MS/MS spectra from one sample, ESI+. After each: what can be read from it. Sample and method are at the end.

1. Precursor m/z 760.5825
strong (>30%): 184.0713
medium (5-30%): 53.0437 125.0040 129.8259 133.9786 177.0269 177.1089 184.1190 246.1312 [C11H20NO5+] 287.0009 337.0172 341.2930 373.2446 437.1897 441.1522 579.8403 601.5023 642.4205 643.1160 701.0045 729.4445 757.3282
Annotation: Lipid: PC 34:1 (C42H82NO8P, [M+H]+). Only the total of carbons and double bonds is known. Retention time: 6.3 min.

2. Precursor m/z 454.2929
strong (>30%): 313.2737 [C19H37O3+]
medium (5-30%): 74.9485 85.0994 86.0372 87.0506 95.0831 97.0994 [C7H13+] 109.1007 [C8H13+] 117.0965 137.1355 139.1123 [C9H15O+] 155.0042 165.1666 173.1550 188.1759 202.1929 222.2320 251.0455 257.2450 [C16H33O2+] 282.2759 [C18H36NO+] 283.2951 314.2794
Annotation: LPE 16:0, C21H44NO7P, [M+H]+; lysophosphatidylethanolamine by its class-specific fragments. Branching and the place of the chain on the backbone are not determined. Retention time: 6.6 min.

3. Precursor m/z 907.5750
strong (>30%): 313.2733 454.2923 455.3004
medium (5-30%): 204.0796 [C15H10N+] 216.0582 314.2733 315.2813 393.2391 400.3285 436.2802 437.2849 456.2977 518.3196 627.5333
weak (<5%): 135.1153 [C10H15+] 137.0050 282.2787 [C18H36NO+] 438.3214 442.4595 [C28H60NO2+] 457.2906 477.2673 506.3683 [C26H52NO8+]
Annotation: Ion formula C42H89N2O14P2+; adduct and structure open. Retention time: 6.7 min.

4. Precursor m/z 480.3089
strong (>30%): 339.2898 [C21H39O3+]
medium (5-30%): 83.0832 95.0823 109.0985 111.0816 121.0991 135.1138 149.1326 [C11H17+] 265.2476 308.2954 [C20H38NO+] 340.2912 341.2986
weak (<5%): 81.0662 93.0677 97.1022 [C7H13+] 98.0557 119.0860 [C9H11+] 121.9184 175.1487 [C13H19+] 247.2427 [C18H31+] 292.2886 375.2210
Annotation: lysophosphatidylethanolamine; LPE 18:1; C23H46NO7P; [M+H]+. Retention time: 6.8 min.

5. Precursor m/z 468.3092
strong (>30%): 327.2878 [C20H39O3+] 328.2928
medium (5-30%): 81.0680 87.0525 96.0796 [C6H10N+] 111.0565 142.0249 [C2H9NO4P+] 159.1197 160.0790 166.1670 173.0216 184.0718 186.1607 198.0507 [C5H13NO5P+] 198.0871 [C6H17NO4P+] 204.1394 252.9482 296.2890 297.3365 312.3251 [C20H42NO+] 329.2948 355.9752
Annotation: Ion formula probably C22H47NO7P+. Retention time: 7.0 min.

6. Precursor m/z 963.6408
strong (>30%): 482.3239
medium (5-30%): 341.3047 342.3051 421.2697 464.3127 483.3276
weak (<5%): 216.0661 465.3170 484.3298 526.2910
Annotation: Ion formula C46H97N2O14P2+; adduct and structure open. Retention time: 7.4 min.

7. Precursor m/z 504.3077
strong (>30%): 341.3047 [C21H41O3+] 461.2640 [C21H43NaO7P+ (C2H5N lost)] 462.2681
medium (5-30%): 120.9653 145.9965 [C2H6NNaO3P+] 195.0011 [C3H9NaO6P+] 342.3094 443.2522 [C21H41NaO6P+ (C2H7NO lost)] 444.2587 463.2681 504.3105
weak (<5%): 109.1023 111.0817 146.0665 147.0025 176.9957 190.2185 280.1356 283.2551 364.0808 381.2915 384.9834
Annotation: Tentative: LPE 18:0 (C23H48NO7P, [M+Na]+). The spectrum gives chain length, not branching or attachment site. Retention time: 7.4 min.

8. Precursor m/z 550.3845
strong (>30%): 184.0716
medium (5-30%): 86.0187 86.0998 104.1071 [C5H14NO+] 125.0015 125.0283 187.0866 202.1073 [C9H16NO4+] 223.0237 223.0979 247.2391 [C18H31+] 258.1187 308.7623 327.1855 327.7862 339.2956 341.3105 367.3191 [C23H43O3+] 371.0277 378.2766 [C19H41NO4P+] 532.3824 550.3901 [C28H57NO7P+ precursor]
Annotation: LPC 20:1, C28H56NO7P, [M+H]+; lysophosphatidylcholine by its class-specific fragments. The chain is known only by its carbons and double bonds. Retention time: 7.6 min.

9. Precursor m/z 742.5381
strong (>30%): 184.0730
medium (5-30%): 95.0826 97.0975 104.1008 109.1044 112.1212 121.1011 [C9H13+] 123.1110 123.8289 185.0728 361.3324 469.3754 586.5152 [C38H68NO3+] 601.5196 [C39H69O4+] 602.5280 603.5355 [C39H71O4+] 604.5457 605.5526 [C39H73O4+] 606.5480 656.5036 683.5396 686.4497
Annotation: Ion formula C41H77NO8P+; adduct and structure open. Class: Glycerophospholipids. Retention time: 7.9 min.

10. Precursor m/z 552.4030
strong (>30%): 184.0723
medium (5-30%): 86.0961 [C5H12N+] 104.1059 [C5H14NO+] 105.1071 119.0815 124.9972 127.0816 128.9732 [C4H2O3P+] 133.0711 155.0079 167.9757 185.0763 198.1456 242.2821 [C16H36N+] 258.1095 266.1606 337.1919 369.3356 [C23H45O3+] 370.3429 534.3907 [C28H57NO6P+ (H2O lost)] 550.5048 552.4034 [C28H59NO7P+ precursor]
Annotation: Lipid: LPC 20:0 (C28H58NO7P, [M+H]+). Branching and the place of the chain on the backbone are not determined. Retention time: 8.2 min.

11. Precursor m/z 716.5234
strong (>30%): 575.4996 [C37H67O4+] 576.5059
medium (5-30%): 93.0716 151.1440 184.0741 184.1051 239.2306 283.2719 312.3005 313.2721 [C19H37O3+] 339.2834 342.3075 370.3774 498.2691 577.5507 [C38H73O3+] 579.4669 579.5171 589.5495 606.5341 646.5230 657.5124 662.3480
Annotation: Ion formula C39H75NO8P+; adduct and structure open. Class: Glycerophospholipids. Retention time: 11.2 min.

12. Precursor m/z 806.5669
strong (>30%): 86.0923 184.0721
medium (5-30%): 125.0995 184.1077 [C6H19NO3P+] 251.1400 365.3141 [C20H46O3P+] 367.2696 446.3356 [C24H49NO4P+] 469.4436 507.3348 507.4087 575.5016 [C37H67O4+] 602.5230 641.5128 646.4416 [C34H65NO8P+] 723.2613 766.9748 798.6750 802.5743 803.5920 803.6938 804.5473
Annotation: phosphatidylcholine; PC 38:6; C46H80NO8P; [M+H]+. Retention time: 11.4 min.

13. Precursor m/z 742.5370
strong (>30%): 164.0098 [C4H7NO4P+] 184.0726 601.5175 [C39H69O4+] 603.5339 [C39H71O4+] 605.5524 [C39H73O4+]
medium (5-30%): 98.9810 120.9697 124.9972 132.1029 135.1176 [C10H15+] 148.1228 247.2393 [C18H31+] 308.2630 339.2962 437.3564 523.2722 569.4471 [C30H66O7P+] 600.5270 602.5265 [C35H73NO4P+] 627.5382 739.5243 740.5498
Annotation: Ion formula C41H77NO8P+; adduct and structure open. Retention time: 11.9 min.

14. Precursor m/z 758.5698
strong (>30%): 184.0725
medium (5-30%): 185.0763 755.6157 758.5676 [C42H81NO8P+ precursor]
weak (<5%): 101.0605 103.0325 111.0773 174.1423 186.0655 214.1484 249.1808 340.2832 388.2463 397.3627 439.2162 441.3602 469.2535 496.3445 531.4796 591.3697 615.5153 711.5317 [C41H76O7P+ (CH5NO lost)]
Annotation: PC 34:2, C42H80NO8P, [M+H]+; phosphatidylcholine by its class-specific fragments. Retention time: 12.4 min.

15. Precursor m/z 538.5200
strong (>30%): 264.2691 [C18H34N+]
medium (5-30%): 252.2681 [C17H34N+] 265.2715 282.2790 [C18H36NO+] 283.2797
weak (<5%): 176.0628 253.2709 280.2579 520.5098
Annotation: Lipid: Cer 18:1;O2/16:0 (C34H67NO3, [M+H]+). Double-bond positions are not determined. Retention time: 12.5 min.

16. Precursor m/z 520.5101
strong (>30%): 264.2691 [C18H34N+]
medium (5-30%): 63.9201 89.0279 126.9678 252.2697 [C17H34N+] 254.2530 256.2672 257.2699 264.3090 265.2752 266.2854 [C18H36N+] 268.3062 282.2772 [C18H36NO+] 283.2857 298.3355 381.3356 517.3544
weak (<5%): 58.0822 121.1055 149.1338 518.3925 518.5146
Annotation: Fragments are those of a ceramide. Mass fits Cer 18:1;O2/16:0, C34H67NO3, as [M+H-H2O]+. Retention time: 12.6 min.

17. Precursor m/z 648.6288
strong (>30%): 264.2692 [C18H34N+] 265.2718 282.2811 646.6274
medium (5-30%): 175.1302 205.9297 206.9322 235.1844 252.2699 [C17H34N+] 266.2840 [C18H36N+] 268.2599 273.1888 283.1779 307.2518 319.2022 320.1868 350.8964 523.3497 591.3896 612.5900 631.6207 646.4288
Annotation: Level 3: Cer 18:1;O2/24:1 | C42H81NO3 | [M+H]+. Double-bond positions are not determined. Retention time: 12.9 min.

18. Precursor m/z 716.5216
strong (>30%): 184.0722 575.5037 [C37H67O4+] 576.5103 [C33H71NO4P+] 577.5154 [C37H69O4+]
medium (5-30%): 119.0926 131.0383 133.1011 [C10H13+] 139.1495 165.1667 179.1838 239.2385 263.2390 282.3091 295.2700 306.2833 313.2676 337.2739 [C21H37O3+] 339.2836 365.1057 565.9477 578.5293 716.5167 [C39H75NO8P+ precursor]
Annotation: Ion formula C39H75NO8P+; adduct and structure open. Class: Glycerophospholipids. Retention time: 13.1 min.

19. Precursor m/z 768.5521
strong (>30%): 164.0087 184.0732 627.5310 [C41H71O4+]
medium (5-30%): 98.1029 120.9625 122.1071 135.1146 146.9821 203.1801 [C15H23+] 341.3073 375.7755 453.3639 563.5524 [C41H71+] 625.5167 628.5356 666.4963 700.4355 707.4915 709.5115 [C41H74O7P+ (C2H5NO lost)] 710.5124 [C40H73NO7P+ (C3H6O lost)] 726.5248 768.5616
Annotation: Ion formula C43H79NO8P+; adduct and structure open. Retention time: 13.2 min.

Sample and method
Source given for the study: Homo sapiens
Mass spectrometer: maXis
Preparation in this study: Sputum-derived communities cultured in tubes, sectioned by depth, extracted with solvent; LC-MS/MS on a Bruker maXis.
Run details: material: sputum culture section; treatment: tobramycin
Dataset: 3D WinCF Tubes
MassIVE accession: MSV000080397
